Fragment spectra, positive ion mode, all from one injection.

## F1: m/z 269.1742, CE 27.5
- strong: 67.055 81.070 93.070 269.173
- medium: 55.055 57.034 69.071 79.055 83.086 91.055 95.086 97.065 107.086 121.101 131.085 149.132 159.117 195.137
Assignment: The ion is C15H25O4+.
Peak formulas, by exact mass: m/z 269.173 C15H25O4+ (precursor); m/z 195.137 C12H19O2+ (loss of C3H6O2); m/z 159.117 C12H15+; m/z 149.132 C11H17+; m/z 131.085 C10H11+; m/z 121.101 C9H13+; m/z 107.086 C8H11+; m/z 97.065 C6H9O+; m/z 95.086 C7H11+; m/z 93.070 C7H9+; m/z 91.055 C7H7+; m/z 83.086 C6H11+; m/z 81.070 C6H9+; m/z 79.055 C6H7+; m/z 69.071 C5H9+; m/z 67.055 C5H7+; m/z 57.034 C3H5O+; m/z 55.055 C4H7+

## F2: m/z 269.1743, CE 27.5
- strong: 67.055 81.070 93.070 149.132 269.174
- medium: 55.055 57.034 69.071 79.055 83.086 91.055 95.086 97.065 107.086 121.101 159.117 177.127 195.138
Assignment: The ion is C15H25O4+.
Peak formulas, by exact mass: m/z 269.174 C15H25O4+ (precursor); m/z 195.138 C12H19O2+ (loss of C3H6O2); m/z 177.127 C12H17O+ (loss of C3H8O3); m/z 159.117 C12H15+; m/z 149.132 C11H17+; m/z 121.101 C9H13+; m/z 107.086 C8H11+; m/z 97.065 C6H9O+; m/z 95.086 C7H11+; m/z 93.070 C7H9+; m/z 91.055 C7H7+; m/z 83.086 C6H11+; m/z 81.070 C6H9+; m/z 79.055 C6H7+; m/z 69.071 C5H9+; m/z 67.055 C5H7+; m/z 57.034 C3H5O+; m/z 55.055 C4H7+

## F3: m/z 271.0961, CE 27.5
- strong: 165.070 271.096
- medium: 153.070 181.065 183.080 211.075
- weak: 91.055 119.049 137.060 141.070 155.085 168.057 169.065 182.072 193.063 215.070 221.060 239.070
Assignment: Likely formula C16H14O4 ([M+H]+, ion C16H15O4+).
Chance of each structure for C16H14O4 [M+H]+: COc1cc(C=Cc2ccc(O)c(C=O)c2)ccc1O (0.09); COc1cc(C=Cc2ccc(O)cc2)cc(C=O)c1O (in silico) (0.04); none of these (0.87)
Peak formulas, by exact mass: m/z 271.096 C16H15O4+ (precursor); m/z 239.070 C15H11O3+ (loss of CH4O); m/z 221.060 C15H9O2+ (loss of CH6O2); m/z 215.070 C13H11O3+ (loss of C3H4O); m/z 211.075 C14H11O2+ (loss of C2H4O2); m/z 183.080 C13H11O+ (loss of C3H4O3); m/z 182.072 C13H10O+•; m/z 181.065 C13H9O+ (loss of C3H6O3); m/z 169.065 C12H9O+; m/z 168.057 C12H8O+•; m/z 165.070 C13H9+; m/z 155.085 C12H11+; m/z 153.070 C12H9+; m/z 141.070 C11H9+; m/z 137.060 C8H9O2+; m/z 119.049 C8H7O+; m/z 91.055 C7H7+

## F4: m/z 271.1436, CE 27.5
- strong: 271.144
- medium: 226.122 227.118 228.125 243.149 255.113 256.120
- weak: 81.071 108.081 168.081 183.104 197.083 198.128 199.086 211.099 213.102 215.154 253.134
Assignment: Likely formula C16H18N2O2 ([M+H]+, ion C16H19N2O2+).
Peak formulas, by exact mass: m/z 271.144 C16H19N2O2+ (precursor); m/z 256.120 C15H16N2O2+•; m/z 255.113 C15H15N2O2+ (loss of CH4); m/z 253.134 C16H17N2O+ (loss of H2O); m/z 243.149 C15H19N2O+ (loss of CO); m/z 228.125 C14H16N2O+•; m/z 227.118 C14H15N2O+ (loss of C2H4O); m/z 226.122 C15H16NO+ (loss of CH3NO); m/z 215.154 C14H19N2+ (loss of C2O2); m/z 213.102 C13H13N2O+ (loss of C3H6O); m/z 211.099 C14H13NO+•; m/z 199.086 C12H11N2O+ (loss of C4H8O); m/z 198.128 C14H16N+ (loss of C2H3NO2); m/z 197.083 C13H11NO+•; m/z 183.104 C13H13N+•; m/z 168.081 C12H10N+; m/z 108.081 C7H10N+; m/z 81.071 C6H9+

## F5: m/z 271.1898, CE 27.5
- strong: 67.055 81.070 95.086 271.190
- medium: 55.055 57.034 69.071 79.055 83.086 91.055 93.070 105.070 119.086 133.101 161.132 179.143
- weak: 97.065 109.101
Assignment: The ion is C15H27O4+.
Peak formulas, by exact mass: m/z 271.190 C15H27O4+ (precursor); m/z 179.143 C12H19O+ (loss of C3H8O3); m/z 161.132 C12H17+; m/z 133.101 C10H13+; m/z 119.086 C9H11+; m/z 109.101 C8H13+; m/z 105.070 C8H9+; m/z 97.065 C6H9O+; m/z 95.086 C7H11+; m/z 93.070 C7H9+; m/z 91.055 C7H7+; m/z 83.086 C6H11+; m/z 81.070 C6H9+; m/z 79.055 C6H7+; m/z 69.071 C5H9+; m/z 67.055 C5H7+; m/z 57.034 C3H5O+; m/z 55.055 C4H7+

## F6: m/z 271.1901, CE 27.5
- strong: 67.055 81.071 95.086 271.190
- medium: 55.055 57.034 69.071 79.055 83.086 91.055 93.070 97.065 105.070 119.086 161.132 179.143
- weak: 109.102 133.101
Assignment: The ion is C15H27O4+.
Peak formulas, by exact mass: m/z 271.190 C15H27O4+ (precursor); m/z 179.143 C12H19O+ (loss of C3H8O3); m/z 161.132 C12H17+; m/z 133.101 C10H13+; m/z 119.086 C9H11+; m/z 109.102 C8H13+; m/z 105.070 C8H9+; m/z 97.065 C6H9O+; m/z 95.086 C7H11+; m/z 93.070 C7H9+; m/z 91.055 C7H7+; m/z 83.086 C6H11+; m/z 81.071 C6H9+; m/z 79.055 C6H7+; m/z 69.071 C5H9+; m/z 67.055 C5H7+; m/z 57.034 C3H5O+; m/z 55.055 C4H7+

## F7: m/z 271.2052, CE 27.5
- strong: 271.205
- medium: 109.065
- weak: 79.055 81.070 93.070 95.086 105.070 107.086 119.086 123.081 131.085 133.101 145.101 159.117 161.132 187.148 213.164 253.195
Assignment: Likely formula C19H26O ([M+H]+, ion C19H27O+).
Chance of each structure for C19H26O [M+H]+: CC12C=CCC1C1CC=C3C=C(O)CCC3(C)C1CC2 (0.19); CC12CCC(=O)C=C1CCC1C2CCC23CC2CCC13 (0.04); none of these (0.77)
Peak formulas, by exact mass: m/z 271.205 C19H27O+ (precursor); m/z 253.195 C19H25+ (loss of H2O); m/z 213.164 C16H21+ (loss of C3H6O); m/z 187.148 C14H19+ (loss of C5H8O); m/z 161.132 C12H17+; m/z 159.117 C12H15+; m/z 145.101 C11H13+; m/z 133.101 C10H13+; m/z 131.085 C10H11+; m/z 123.081 C8H11O+; m/z 119.086 C9H11+; m/z 109.065 C7H9O+; m/z 107.086 C8H11+; m/z 105.070 C8H9+; m/z 95.086 C7H11+; m/z 93.070 C7H9+; m/z 81.070 C6H9+; m/z 79.055 C6H7+

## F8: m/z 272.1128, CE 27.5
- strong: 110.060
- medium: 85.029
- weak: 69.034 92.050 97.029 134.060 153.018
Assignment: Likely formula C12H17NO6 ([M+H]+, ion C12H18NO6+).
Chance of each structure for C12H17NO6 [M+H]+: 2-(2-aminophenoxy)-6-(hydroxymethyl)oxane-3,4,5-triol, Nc1ccccc1OC1OC(CO)C(O)C(O)C1O (0.48); P-aminophenyl-alpha-galactopyranoside, Nc1ccc(OC2OC(CO)C(O)C(O)C2O)cc1 (0.11); none of these (0.41)
Peak formulas, by exact mass: m/z 153.018 C7H5O4+; m/z 134.060 C8H8NO+; m/z 110.060 C6H8NO+; m/z 97.029 C5H5O2+; m/z 92.050 C6H6N+; m/z 85.029 C4H5O2+; m/z 69.034 C4H5O+

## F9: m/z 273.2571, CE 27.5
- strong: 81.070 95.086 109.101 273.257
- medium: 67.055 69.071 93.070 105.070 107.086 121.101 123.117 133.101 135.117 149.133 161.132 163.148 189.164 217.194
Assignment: The ion is C20H33+.
Peak formulas, by exact mass: m/z 273.257 C20H33+ (precursor); m/z 217.194 C16H25+ (loss of C4H8); m/z 189.164 C14H21+ (loss of C6H12); m/z 163.148 C12H19+; m/z 161.132 C12H17+; m/z 149.133 C11H17+; m/z 135.117 C10H15+; m/z 133.101 C10H13+; m/z 123.117 C9H15+; m/z 121.101 C9H13+; m/z 109.101 C8H13+; m/z 107.086 C8H11+; m/z 105.070 C8H9+; m/z 95.086 C7H11+; m/z 93.070 C7H9+; m/z 81.070 C6H9+; m/z 69.071 C5H9+; m/z 67.055 C5H7+

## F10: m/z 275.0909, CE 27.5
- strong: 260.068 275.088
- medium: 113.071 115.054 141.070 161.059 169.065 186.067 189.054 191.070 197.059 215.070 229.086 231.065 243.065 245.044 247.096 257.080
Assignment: Unknown.

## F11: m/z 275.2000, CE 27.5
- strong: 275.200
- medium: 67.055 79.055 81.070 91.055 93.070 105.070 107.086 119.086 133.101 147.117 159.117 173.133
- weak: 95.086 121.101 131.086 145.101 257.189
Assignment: [M+H-H2O]+ of FA 18:4;O, C18H28O3; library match, given at the level the spectrum supports.
Peak formulas, by exact mass: m/z 275.200 C18H27O2+ (precursor); m/z 257.189 C18H25O+ (loss of H2O); m/z 173.133 C13H17+; m/z 159.117 C12H15+; m/z 147.117 C11H15+; m/z 145.101 C11H13+; m/z 133.101 C10H13+; m/z 131.086 C10H11+; m/z 121.101 C9H13+; m/z 119.086 C9H11+; m/z 107.086 C8H11+; m/z 105.070 C8H9+; m/z 95.086 C7H11+; m/z 93.070 C7H9+; m/z 91.055 C7H7+; m/z 81.070 C6H9+; m/z 79.055 C6H7+; m/z 67.055 C5H7+

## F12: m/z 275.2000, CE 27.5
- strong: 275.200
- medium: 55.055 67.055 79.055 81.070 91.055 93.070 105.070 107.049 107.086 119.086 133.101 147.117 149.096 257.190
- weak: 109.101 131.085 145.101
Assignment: The ion is C18H27O2+. Likely class: Fatty Acyls.
Peak formulas, by exact mass: m/z 275.200 C18H27O2+ (precursor); m/z 257.190 C18H25O+ (loss of H2O); m/z 149.096 C10H13O+; m/z 147.117 C11H15+; m/z 145.101 C11H13+; m/z 133.101 C10H13+; m/z 131.085 C10H11+; m/z 119.086 C9H11+; m/z 109.101 C8H13+; m/z 107.086 C8H11+; m/z 107.049 C7H7O+; m/z 105.070 C8H9+; m/z 93.070 C7H9+; m/z 91.055 C7H7+; m/z 81.070 C6H9+; m/z 79.055 C6H7+; m/z 67.055 C5H7+; m/z 55.055 C4H7+

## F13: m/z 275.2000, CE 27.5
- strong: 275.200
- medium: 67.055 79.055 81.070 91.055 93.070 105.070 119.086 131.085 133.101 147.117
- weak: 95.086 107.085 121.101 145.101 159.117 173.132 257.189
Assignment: The ion is C18H27O2+.
Peak formulas, by exact mass: m/z 275.200 C18H27O2+ (precursor); m/z 257.189 C18H25O+ (loss of H2O); m/z 173.132 C13H17+; m/z 159.117 C12H15+; m/z 147.117 C11H15+; m/z 145.101 C11H13+; m/z 133.101 C10H13+; m/z 131.085 C10H11+; m/z 121.101 C9H13+; m/z 119.086 C9H11+; m/z 107.085 C8H11+; m/z 105.070 C8H9+; m/z 95.086 C7H11+; m/z 93.070 C7H9+; m/z 91.055 C7H7+; m/z 81.070 C6H9+; m/z 79.055 C6H7+; m/z 67.055 C5H7+

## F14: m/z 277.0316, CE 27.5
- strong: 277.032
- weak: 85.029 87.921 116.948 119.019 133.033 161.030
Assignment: Unknown.

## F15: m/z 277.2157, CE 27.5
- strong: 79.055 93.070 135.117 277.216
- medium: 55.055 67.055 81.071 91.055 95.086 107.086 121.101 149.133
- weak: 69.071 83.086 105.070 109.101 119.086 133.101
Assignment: FA 18:3;O, C18H30O3, [M+H-H2O]+ (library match).
Peak formulas, by exact mass: m/z 277.216 C18H29O2+ (precursor); m/z 149.133 C11H17+; m/z 135.117 C10H15+; m/z 133.101 C10H13+; m/z 121.101 C9H13+; m/z 119.086 C9H11+; m/z 109.101 C8H13+; m/z 107.086 C8H11+; m/z 105.070 C8H9+; m/z 95.086 C7H11+; m/z 93.070 C7H9+; m/z 91.055 C7H7+; m/z 83.086 C6H11+; m/z 81.071 C6H9+; m/z 79.055 C6H7+; m/z 69.071 C5H9+; m/z 67.055 C5H7+; m/z 55.055 C4H7+

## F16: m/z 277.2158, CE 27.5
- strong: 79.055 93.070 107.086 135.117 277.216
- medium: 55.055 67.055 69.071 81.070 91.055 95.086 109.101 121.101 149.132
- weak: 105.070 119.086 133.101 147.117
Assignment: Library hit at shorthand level: FA 18:3;O | C18H30O3 | [M+H-H2O]+. The places of the oxygens and of any double bond are not determined.
Peak formulas, by exact mass: m/z 277.216 C18H29O2+ (precursor); m/z 149.132 C11H17+; m/z 147.117 C11H15+; m/z 135.117 C10H15+; m/z 133.101 C10H13+; m/z 121.101 C9H13+; m/z 119.086 C9H11+; m/z 109.101 C8H13+; m/z 107.086 C8H11+; m/z 105.070 C8H9+; m/z 95.086 C7H11+; m/z 93.070 C7H9+; m/z 91.055 C7H7+; m/z 81.070 C6H9+; m/z 79.055 C6H7+; m/z 69.071 C5H9+; m/z 67.055 C5H7+; m/z 55.055 C4H7+

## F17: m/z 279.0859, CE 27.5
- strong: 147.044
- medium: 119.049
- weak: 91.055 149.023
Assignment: The ion is C14H15O6+.
Chance of each structure for C14H16O7 [M+H-H2O]+: O=C(C=Cc1ccc(O)cc1)OCC1OC(O)C(O)C1O (0.43); O=C(C=Cc1ccc(O)cc1)OC1C(O)OCC(O)C1O (0.18); none of these (0.39)
Peak formulas, by exact mass: m/z 149.023 C8H5O3+; m/z 147.044 C9H7O2+; m/z 119.049 C8H7O+; m/z 91.055 C7H7+

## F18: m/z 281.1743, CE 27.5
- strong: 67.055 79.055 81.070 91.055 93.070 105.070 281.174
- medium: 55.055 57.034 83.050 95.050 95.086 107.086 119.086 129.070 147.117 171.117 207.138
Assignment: The ion is C16H25O4+.
Peak formulas, by exact mass: m/z 281.174 C16H25O4+ (precursor); m/z 207.138 C13H19O2+ (loss of C3H6O2); m/z 171.117 C13H15+; m/z 147.117 C11H15+; m/z 129.070 C10H9+; m/z 119.086 C9H11+; m/z 107.086 C8H11+; m/z 105.070 C8H9+; m/z 95.086 C7H11+; m/z 95.050 C6H7O+; m/z 93.070 C7H9+; m/z 91.055 C7H7+; m/z 83.050 C5H7O+; m/z 81.070 C6H9+; m/z 79.055 C6H7+; m/z 67.055 C5H7+; m/z 57.034 C3H5O+; m/z 55.055 C4H7+

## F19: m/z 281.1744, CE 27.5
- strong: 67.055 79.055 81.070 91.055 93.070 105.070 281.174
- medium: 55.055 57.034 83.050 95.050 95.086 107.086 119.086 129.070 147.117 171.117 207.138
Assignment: The ion is C16H25O4+.
Peak formulas, by exact mass: m/z 281.174 C16H25O4+ (precursor); m/z 207.138 C13H19O2+ (loss of C3H6O2); m/z 171.117 C13H15+; m/z 147.117 C11H15+; m/z 129.070 C10H9+; m/z 119.086 C9H11+; m/z 107.086 C8H11+; m/z 105.070 C8H9+; m/z 95.086 C7H11+; m/z 95.050 C6H7O+; m/z 93.070 C7H9+; m/z 91.055 C7H7+; m/z 83.050 C5H7O+; m/z 81.070 C6H9+; m/z 79.055 C6H7+; m/z 67.055 C5H7+; m/z 57.034 C3H5O+; m/z 55.055 C4H7+

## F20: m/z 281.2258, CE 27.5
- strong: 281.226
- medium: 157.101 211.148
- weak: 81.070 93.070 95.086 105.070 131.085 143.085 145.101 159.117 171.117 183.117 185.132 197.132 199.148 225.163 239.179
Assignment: The ion is C21H29+.
Peak formulas, by exact mass: m/z 281.226 C21H29+ (precursor); m/z 239.179 C18H23+ (loss of C3H6); m/z 225.163 C17H21+ (loss of C4H8); m/z 211.148 C16H19+ (loss of C5H10); m/z 199.148 C15H19+ (loss of C6H10); m/z 197.132 C15H17+ (loss of C6H12); m/z 185.132 C14H17+ (loss of C7H12); m/z 183.117 C14H15+ (loss of C7H14); m/z 171.117 C13H15+; m/z 159.117 C12H15+; m/z 157.101 C12H13+; m/z 145.101 C11H13+; m/z 143.085 C11H11+; m/z 131.085 C10H11+; m/z 105.070 C8H9+; m/z 95.086 C7H11+; m/z 93.070 C7H9+; m/z 81.070 C6H9+

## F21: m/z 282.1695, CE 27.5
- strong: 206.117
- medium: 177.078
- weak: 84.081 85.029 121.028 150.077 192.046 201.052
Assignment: Ion formula probably C15H24NO4+.
Peak formulas, by exact mass: m/z 206.117 C12H16NO2+ (loss of C3H8O2); m/z 177.078 C10H11NO2+•; m/z 150.077 C5H12NO4+; m/z 121.028 C7H5O2+; m/z 85.029 C4H5O2+; m/z 84.081 C5H10N+

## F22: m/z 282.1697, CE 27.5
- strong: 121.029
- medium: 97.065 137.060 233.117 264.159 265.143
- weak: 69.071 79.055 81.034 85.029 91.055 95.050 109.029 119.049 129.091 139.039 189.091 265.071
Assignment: The ion is C15H24NO4+.
Peak formulas, by exact mass: m/z 265.143 C15H21O4+ (loss of NH3); m/z 264.159 C15H22NO3+ (loss of H2O); m/z 233.117 C14H17O3+ (loss of CH7NO); m/z 189.091 C12H13O2+ (loss of C3H11NO2); m/z 139.039 C7H7O3+; m/z 137.060 C8H9O2+; m/z 129.091 C7H13O2+; m/z 121.029 C7H5O2+; m/z 119.049 C8H7O+; m/z 109.029 C6H5O2+; m/z 97.065 C6H9O+; m/z 95.050 C6H7O+; m/z 91.055 C7H7+; m/z 85.029 C4H5O2+; m/z 81.034 C5H5O+; m/z 79.055 C6H7+; m/z 69.071 C5H9+

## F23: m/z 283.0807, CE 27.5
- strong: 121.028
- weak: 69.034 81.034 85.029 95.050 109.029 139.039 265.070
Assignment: Level 3: related to the [M+H-H2O]+ ion of Glucopyranose, 1-O-[(2E)-3-(2-hydroxyphenyl)-1-oxo-2-propen-1-yl]-, O=C(C=Cc1ccccc1O)OC1OC(CO)C(O)C(O)C1O, with -C2H2 (-26.0157 Da). Ion formula C13H15O7+. The link is tentative. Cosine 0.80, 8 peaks.
Peak formulas, by exact mass: m/z 265.070 C13H13O6+ (loss of H2O); m/z 139.039 C7H7O3+; m/z 121.028 C7H5O2+; m/z 109.029 C6H5O2+; m/z 85.029 C4H5O2+; m/z 81.034 C5H5O+; m/z 69.034 C4H5O+

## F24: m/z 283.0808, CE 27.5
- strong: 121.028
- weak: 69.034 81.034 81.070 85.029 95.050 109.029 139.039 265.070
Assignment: The ion is C13H15O7+.
Peak formulas, by exact mass: m/z 265.070 C13H13O6+ (loss of H2O); m/z 139.039 C7H7O3+; m/z 121.028 C7H5O2+; m/z 109.029 C6H5O2+; m/z 95.050 C6H7O+; m/z 85.029 C4H5O2+; m/z 81.070 C6H9+; m/z 81.034 C5H5O+; m/z 69.034 C4H5O+

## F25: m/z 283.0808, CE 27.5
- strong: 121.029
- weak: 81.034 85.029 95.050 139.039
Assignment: Level 3: related to the [M+H-H2O]+ ion of Glucopyranose, 1-O-[(2E)-3-(2-hydroxyphenyl)-1-oxo-2-propen-1-yl]-, O=C(C=Cc1ccccc1O)OC1OC(CO)C(O)C(O)C1O, with -C2H2 (-26.0157 Da). Ion formula C13H15O7+. The scaffold is a hypothesis.
Peak formulas, by exact mass: m/z 139.039 C7H7O3+; m/z 121.029 C7H5O2+; m/z 85.029 C4H5O2+; m/z 81.034 C5H5O+

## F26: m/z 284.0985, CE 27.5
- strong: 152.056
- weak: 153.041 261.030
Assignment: Likely formula C10H13N5O5 ([M+H]+, ion C10H14N5O5+).
Chance of each structure for C10H13N5O5 [M+H]+: Guanosine, Nc1nc2c(ncn2C2OC(CO)C(O)C2O)c(=O)[nH]1 (0.43); none of these (0.57)
Peak formulas, by exact mass: m/z 153.041 C5H5N4O2+; m/z 152.056 C5H6N5O+

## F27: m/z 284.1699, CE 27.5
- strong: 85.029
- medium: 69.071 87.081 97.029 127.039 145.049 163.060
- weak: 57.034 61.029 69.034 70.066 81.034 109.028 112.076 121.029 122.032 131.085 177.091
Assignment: Likely formula C11H22O7 ([M+NH4]+, ion C11H26NO7+).
Peak formulas, by exact mass: m/z 145.049 C6H9O4+; m/z 131.085 C10H11+; m/z 127.039 C6H7O3+; m/z 121.029 C7H5O2+; m/z 109.028 C6H5O2+; m/z 97.029 C5H5O2+; m/z 87.081 C5H11O+; m/z 85.029 C4H5O2+; m/z 81.034 C5H5O+; m/z 69.071 C5H9+; m/z 69.034 C4H5O+; m/z 61.029 C2H5O2+; m/z 57.034 C3H5O+

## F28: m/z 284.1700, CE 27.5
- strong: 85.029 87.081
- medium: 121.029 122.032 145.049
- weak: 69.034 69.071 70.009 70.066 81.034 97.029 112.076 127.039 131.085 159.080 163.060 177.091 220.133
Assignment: Likely formula C11H22O7 ([M+NH4]+, ion C11H26NO7+).
Peak formulas, by exact mass: m/z 145.049 C6H9O4+; m/z 131.085 C10H11+; m/z 127.039 C6H7O3+; m/z 121.029 C7H5O2+; m/z 97.029 C5H5O2+; m/z 87.081 C5H11O+; m/z 85.029 C4H5O2+; m/z 81.034 C5H5O+; m/z 69.071 C5H9+; m/z 69.034 C4H5O+

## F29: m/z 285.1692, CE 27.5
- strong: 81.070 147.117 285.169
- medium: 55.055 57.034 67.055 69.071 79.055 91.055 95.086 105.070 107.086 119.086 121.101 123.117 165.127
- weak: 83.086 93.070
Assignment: The ion is C15H25O5+.
Peak formulas, by exact mass: m/z 285.169 C15H25O5+ (precursor); m/z 165.127 C11H17O+; m/z 147.117 C11H15+; m/z 123.117 C9H15+; m/z 121.101 C9H13+; m/z 119.086 C9H11+; m/z 107.086 C8H11+; m/z 105.070 C8H9+; m/z 95.086 C7H11+; m/z 93.070 C7H9+; m/z 91.055 C7H7+; m/z 83.086 C6H11+; m/z 81.070 C6H9+; m/z 79.055 C6H7+; m/z 69.071 C5H9+; m/z 67.055 C5H7+; m/z 57.034 C3H5O+; m/z 55.055 C4H7+
